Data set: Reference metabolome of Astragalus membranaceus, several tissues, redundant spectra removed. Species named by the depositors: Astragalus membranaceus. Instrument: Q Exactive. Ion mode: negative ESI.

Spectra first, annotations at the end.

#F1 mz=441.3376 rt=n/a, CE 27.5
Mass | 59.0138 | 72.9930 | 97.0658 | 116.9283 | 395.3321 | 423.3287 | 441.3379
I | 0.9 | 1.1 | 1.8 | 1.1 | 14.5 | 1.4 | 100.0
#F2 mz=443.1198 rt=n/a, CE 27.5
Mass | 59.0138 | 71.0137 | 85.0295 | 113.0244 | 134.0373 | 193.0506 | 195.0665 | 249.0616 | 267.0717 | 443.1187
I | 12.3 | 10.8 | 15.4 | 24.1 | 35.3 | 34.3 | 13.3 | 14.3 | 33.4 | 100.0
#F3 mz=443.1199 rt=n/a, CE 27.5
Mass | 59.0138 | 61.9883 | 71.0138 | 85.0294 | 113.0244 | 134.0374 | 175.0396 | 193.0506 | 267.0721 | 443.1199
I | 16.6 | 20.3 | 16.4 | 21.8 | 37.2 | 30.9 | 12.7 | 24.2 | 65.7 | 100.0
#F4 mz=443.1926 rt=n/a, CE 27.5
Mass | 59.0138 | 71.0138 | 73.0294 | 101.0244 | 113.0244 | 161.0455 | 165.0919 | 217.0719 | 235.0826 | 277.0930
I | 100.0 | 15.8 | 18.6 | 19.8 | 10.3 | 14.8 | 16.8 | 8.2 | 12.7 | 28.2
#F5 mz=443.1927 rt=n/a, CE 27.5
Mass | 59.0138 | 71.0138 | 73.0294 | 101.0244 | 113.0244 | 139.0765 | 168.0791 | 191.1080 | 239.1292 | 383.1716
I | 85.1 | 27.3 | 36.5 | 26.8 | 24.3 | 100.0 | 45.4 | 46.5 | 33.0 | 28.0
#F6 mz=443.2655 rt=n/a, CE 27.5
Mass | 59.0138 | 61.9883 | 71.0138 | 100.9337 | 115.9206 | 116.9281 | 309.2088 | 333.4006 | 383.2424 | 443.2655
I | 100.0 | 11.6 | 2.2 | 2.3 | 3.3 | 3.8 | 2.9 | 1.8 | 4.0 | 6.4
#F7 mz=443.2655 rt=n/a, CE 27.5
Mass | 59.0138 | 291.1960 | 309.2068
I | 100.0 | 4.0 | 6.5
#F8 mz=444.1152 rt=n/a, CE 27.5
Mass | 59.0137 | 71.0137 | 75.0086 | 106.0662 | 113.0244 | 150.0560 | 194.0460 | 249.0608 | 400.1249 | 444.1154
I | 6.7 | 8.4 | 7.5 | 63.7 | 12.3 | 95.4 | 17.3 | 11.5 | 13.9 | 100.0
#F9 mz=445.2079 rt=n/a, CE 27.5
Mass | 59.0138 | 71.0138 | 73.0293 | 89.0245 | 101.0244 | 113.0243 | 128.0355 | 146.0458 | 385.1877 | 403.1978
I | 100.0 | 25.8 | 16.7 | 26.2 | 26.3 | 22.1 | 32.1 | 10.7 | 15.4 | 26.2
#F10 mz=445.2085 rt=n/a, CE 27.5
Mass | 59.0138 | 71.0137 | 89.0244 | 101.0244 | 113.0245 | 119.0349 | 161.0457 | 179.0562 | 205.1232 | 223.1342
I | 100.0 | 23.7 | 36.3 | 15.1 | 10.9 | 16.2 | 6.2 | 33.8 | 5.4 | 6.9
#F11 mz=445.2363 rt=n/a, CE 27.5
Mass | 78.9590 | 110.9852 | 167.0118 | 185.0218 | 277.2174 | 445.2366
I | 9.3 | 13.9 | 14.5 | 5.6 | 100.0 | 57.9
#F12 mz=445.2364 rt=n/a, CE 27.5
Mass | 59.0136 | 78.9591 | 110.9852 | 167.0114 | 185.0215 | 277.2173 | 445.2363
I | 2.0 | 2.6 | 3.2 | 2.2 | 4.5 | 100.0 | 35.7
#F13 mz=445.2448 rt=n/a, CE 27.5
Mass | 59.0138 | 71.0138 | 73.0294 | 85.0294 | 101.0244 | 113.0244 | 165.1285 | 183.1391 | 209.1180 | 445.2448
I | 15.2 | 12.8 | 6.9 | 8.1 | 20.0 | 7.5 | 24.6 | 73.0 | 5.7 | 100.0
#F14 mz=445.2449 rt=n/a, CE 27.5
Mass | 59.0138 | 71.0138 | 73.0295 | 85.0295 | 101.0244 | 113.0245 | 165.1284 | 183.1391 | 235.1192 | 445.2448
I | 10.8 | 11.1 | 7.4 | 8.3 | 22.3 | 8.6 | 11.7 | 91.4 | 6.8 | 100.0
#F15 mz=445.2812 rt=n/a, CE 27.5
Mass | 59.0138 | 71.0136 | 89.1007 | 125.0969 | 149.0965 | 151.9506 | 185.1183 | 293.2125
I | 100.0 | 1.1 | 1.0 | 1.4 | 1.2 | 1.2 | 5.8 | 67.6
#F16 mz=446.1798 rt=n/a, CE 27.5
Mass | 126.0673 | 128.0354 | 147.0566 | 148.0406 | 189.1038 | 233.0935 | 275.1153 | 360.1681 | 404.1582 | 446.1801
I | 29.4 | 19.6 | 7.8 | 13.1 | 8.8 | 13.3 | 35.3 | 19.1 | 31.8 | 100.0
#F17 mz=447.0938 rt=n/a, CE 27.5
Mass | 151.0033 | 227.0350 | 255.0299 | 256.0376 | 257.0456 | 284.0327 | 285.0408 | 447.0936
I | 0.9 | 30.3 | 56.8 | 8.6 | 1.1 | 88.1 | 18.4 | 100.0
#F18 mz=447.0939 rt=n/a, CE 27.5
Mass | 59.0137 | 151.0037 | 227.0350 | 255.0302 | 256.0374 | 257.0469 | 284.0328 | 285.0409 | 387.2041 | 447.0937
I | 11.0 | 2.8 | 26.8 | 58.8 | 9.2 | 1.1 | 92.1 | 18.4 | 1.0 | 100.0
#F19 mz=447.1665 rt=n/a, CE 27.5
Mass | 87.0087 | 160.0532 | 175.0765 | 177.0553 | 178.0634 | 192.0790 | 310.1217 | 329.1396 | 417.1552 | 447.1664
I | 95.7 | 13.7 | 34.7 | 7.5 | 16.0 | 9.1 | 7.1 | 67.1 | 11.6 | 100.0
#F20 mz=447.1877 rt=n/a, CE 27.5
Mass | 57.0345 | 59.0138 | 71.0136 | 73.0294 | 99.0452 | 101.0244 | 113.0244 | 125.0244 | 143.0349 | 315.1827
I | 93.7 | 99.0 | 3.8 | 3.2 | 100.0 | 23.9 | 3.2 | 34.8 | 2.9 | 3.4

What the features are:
F1 (441.3376): The ion is C29H45O3-.
Fragment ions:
- 59.0138 C2H3O2-
- 72.9930 C2HO3-
- 97.0658 C6H9O-
- 395.3321 C28H43O- (loss of CH2O2)
- 423.3287 C29H43O2- (loss of H2O)
- 441.3379 C29H45O3- (precursor)
F2 (443.1198): The ion is C19H23O12-. Likely class: Organooxygen compounds.
Fragment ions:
- 59.0138 C2H3O2-
- 71.0137 C3H3O2-
- 85.0295 C4H5O2-
- 113.0244 C5H5O3-
- 134.0373 C8H6O2-•
- 193.0506 C10H9O4-
- 195.0665 C10H11O4-
- 249.0616 C9H13O8-
- 267.0717 C9H15O9-
- 443.1187 C19H23O12- (precursor)
F3 (443.1199): The ion is C19H23O12-. Likely class: Organooxygen compounds.
Fragment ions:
- 59.0138 C2H3O2-
- 71.0138 C3H3O2-
- 85.0294 C4H5O2-
- 113.0244 C5H5O3-
- 134.0374 C8H6O2-•
- 175.0396 C10H7O3-
- 193.0506 C10H9O4-
- 267.0721 C9H15O9-
- 443.1199 C19H23O12- (precursor)
F4 (443.1926): Likely formula C21H32O10 ([M-H]-, ion C21H31O10-).
Fragment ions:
- 59.0138 C2H3O2-
- 71.0138 C3H3O2-
- 73.0294 C3H5O2-
- 101.0244 C4H5O3-
- 113.0244 C5H5O3-
- 161.0455 C6H9O5-
- 165.0919 C10H13O2-
- 217.0719 C9H13O6-
- 235.0826 C9H15O7-
- 277.0930 C11H17O8-
F5 (443.1927): The ion is C21H31O10-. Likely class: Fatty Acyls.
Fragment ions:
- 59.0138 C2H3O2-
- 71.0138 C3H3O2-
- 73.0294 C3H5O2-
- 101.0244 C4H5O3-
- 113.0244 C5H5O3-
- 139.0765 C8H11O2-
- 168.0791 C9H12O3-•
- 191.1080 C12H15O2-
- 239.1292 C13H19O4-
- 383.1716 C19H27O8- (loss of C2H4O2)
F6 (443.2655): The ion is C23H39O8-.
Fragment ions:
- 59.0138 C2H3O2-
- 443.2655 C23H39O8- (precursor)
F7 (443.2655): The ion is C23H39O8-.
Fragment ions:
- 59.0138 C2H3O2-
- 309.2068 C18H29O4-
F8 (444.1152): Likely formula C18H23NO12 ([M-H]-, ion C18H22NO12-). Likely class: Organooxygen compounds.
Fragment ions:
- 59.0137 C2H3O2-
- 71.0137 C3H3O2-
- 75.0086 C2H3O3-
- 106.0662 C7H8N-
- 113.0244 C5H5O3-
- 150.0560 C8H8NO2-
- 194.0460 C9H8NO4-
- 400.1249 C17H22NO10- (loss of CO2)
- 444.1154 C18H22NO12- (precursor)
F9 (445.2079): The ion is C21H33O10-.
Fragment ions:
- 59.0138 C2H3O2-
- 71.0138 C3H3O2-
- 73.0293 C3H5O2-
- 89.0245 C3H5O3-
- 101.0244 C4H5O3-
- 113.0243 C5H5O3-
- 385.1877 C19H29O8- (loss of C2H4O2)
- 403.1978 C19H31O9- (loss of C2H2O)
F10 (445.2085): Likely formula C21H34O10 ([M-H]-, ion C21H33O10-). Likely class: Prenol lipids.
Structure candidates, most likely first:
- CC(C=CC1(O)C(C)(C)CC(OC2OC(CO)C(O)C(O)C2O)CC1(C)O)=CC(=O)O as [M-H]- (0.05)
- CC(=O)C=CC=C1C(C)(C)CC(OC2OC(CO)C(O)C(O)C2O)CC1(C)O as [M+HCOO]- (0.04)
- CC(=CCC(COC1OC(CO)C(O)C(O)C1O)C(C)C(=O)O)CC1CC(C)C(=O)O1 as [M-H]- (0.03)
- not listed (0.88)
Fragment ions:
- 59.0138 C2H3O2-
- 71.0137 C3H3O2-
- 89.0244 C3H5O3-
- 101.0244 C4H5O3-
- 113.0245 C5H5O3-
- 119.0349 C4H7O4-
- 161.0457 C6H9O5-
- 179.0562 C6H11O6-
- 205.1232 C13H17O2-
- 223.1342 C13H19O3-
F11 (445.2363): Likely formula C22H39O7P ([M-H]-, ion C22H38O7P-). Likely class: Glycerophospholipids.
Structure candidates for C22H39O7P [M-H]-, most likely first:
- CCC=CCC=CCC=CCCCCCCCC(=O)OCC(O)COP(=O)(O)OC (in silico) (0.13)
- CCC=CCC=CCC=CCCCCCCCC(=O)OC(CO)COP(=O)(O)OC (in silico) (0.04)
- not listed (0.83)
Fragment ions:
- 78.9590 O3P-
- 110.9852 CH4O4P-
- 167.0118 C4H8O5P-
- 185.0218 C4H10O6P-
- 277.2174 C18H29O2-
- 445.2366 C22H38O7P- (precursor)
F12 (445.2364): Likely formula C22H39O7P ([M-H]-, ion C22H38O7P-). Likely class: Glycerophospholipids.
Structure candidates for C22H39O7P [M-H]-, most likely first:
- CCC=CCC=CCC=CCCCCCCCC(=O)OCC(O)COP(=O)(O)OC (in silico) (0.13)
- CCC=CCC=CCC=CCCCCCCCC(=O)OC(CO)COP(=O)(O)OC (in silico) (0.04)
- not listed (0.83)
Fragment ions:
- 185.0215 C4H10O6P-
- 277.2173 C18H29O2-
- 445.2363 C22H38O7P- (precursor)
F13 (445.2448): Likely formula C22H38O9 ([M-H]-, ion C22H37O9-).
Fragment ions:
- 59.0138 C2H3O2-
- 71.0138 C3H3O2-
- 73.0294 C3H5O2-
- 85.0294 C4H5O2-
- 101.0244 C4H5O3-
- 113.0244 C5H5O3-
- 165.1285 C11H17O-
- 183.1391 C11H19O2-
- 209.1180 C12H17O3-
- 445.2448 C22H37O9- (precursor)
F14 (445.2449): Likely formula C22H38O9 ([M-H]-, ion C22H37O9-).
Fragment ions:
- 59.0138 C2H3O2-
- 71.0138 C3H3O2-
- 73.0295 C3H5O2-
- 85.0295 C4H5O2-
- 101.0244 C4H5O3-
- 113.0245 C5H5O3-
- 165.1284 C11H17O-
- 183.1391 C11H19O2-
- 235.1192 C10H19O6-
- 445.2448 C22H37O9- (precursor)
F15 (445.2812): C23H41O8- fits the precursor and fragments; [M+CH3COO]- of C21H38O6. Structure not assigned.
Fragment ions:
- 59.0138 C2H3O2-
- 185.1183 C10H17O3-
- 293.2125 C18H29O3-
F16 (446.1798): Likely formula C19H25N7O6 ([M-H]-, ion C19H24N7O6-). Likely class: Carboxylic acids and derivatives.
Structure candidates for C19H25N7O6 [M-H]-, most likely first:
- NC1=NC2NCC(CNc3ccc(C(=O)NC(CCC(=O)O)C(=O)O)cc3)NC2C(=O)N1 (0.37)
- not listed (0.63)
Fragment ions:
- 126.0673 C5H8N3O-
- 128.0354 C5H6NO3-
- 147.0566 C8H7N2O-
- 148.0406 C8H6NO2-
- 189.1038 C11H13N2O-
- 233.0935 C12H13N2O3-
- 275.1153 C13H15N4O3-
- 360.1681 C17H22N5O4- (loss of C2H2N2O2)
- 404.1582 C18H22N5O6- (loss of CH2N2)
- 446.1801 C19H24N7O6- (precursor)
F17 (447.0938): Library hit: Kaempferol-3-O-glucoside; C21H20O11; [M-H]-; O=c1c(OC2OC(CO)C(O)C(O)C2O)c(-c2ccc(O)cc2)oc2cc(O)cc(O)c12. No standard was run, so an isomer is possible. Belongs to Phenylpropanoids and polyketides / Flavonoids.
Fragment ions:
- 227.0350 C13H7O4-
- 257.0456 C14H9O5-
- 284.0327 C15H8O6-•
- 285.0408 C15H9O6-
- 447.0936 C21H19O11- (precursor)
F18 (447.0939): Putatively Kaempferol-3-O-glucoside (C21H20O11, [M-H]-): O=c1c(OC2OC(CO)C(O)C(O)C2O)c(-c2ccc(O)cc2)oc2cc(O)cc(O)c12 A positional isomer or stereoisomer could give the same spectrum. Belongs to Phenylpropanoids and polyketides / Flavonoids.
Fragment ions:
- 227.0350 C13H7O4-
- 257.0469 C14H9O5-
- 284.0328 C15H8O6-•
- 285.0409 C15H9O6-
- 447.0937 C21H19O11- (precursor)
F19 (447.1665): Likely formula C23H28O9 ([M-H]-, ion C23H27O9-).
Fragment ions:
- 87.0087 C3H3O3-
- 160.0532 C10H8O2-•
- 175.0765 C11H11O2-
- 177.0553 C10H9O3-
- 178.0634 C10H10O3-•
- 329.1396 C19H21O5-
- 417.1552 C22H25O8- (loss of CH2O)
- 447.1664 C23H27O9- (precursor)
F20 (447.1877): Likely formula C20H32O11 ([M-H]-, ion C20H31O11-).
Fragment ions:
- 57.0345 C3H5O-
- 59.0138 C2H3O2-
- 99.0452 C5H7O2-
- 101.0244 C4H5O3-
- 125.0244 C6H5O3-
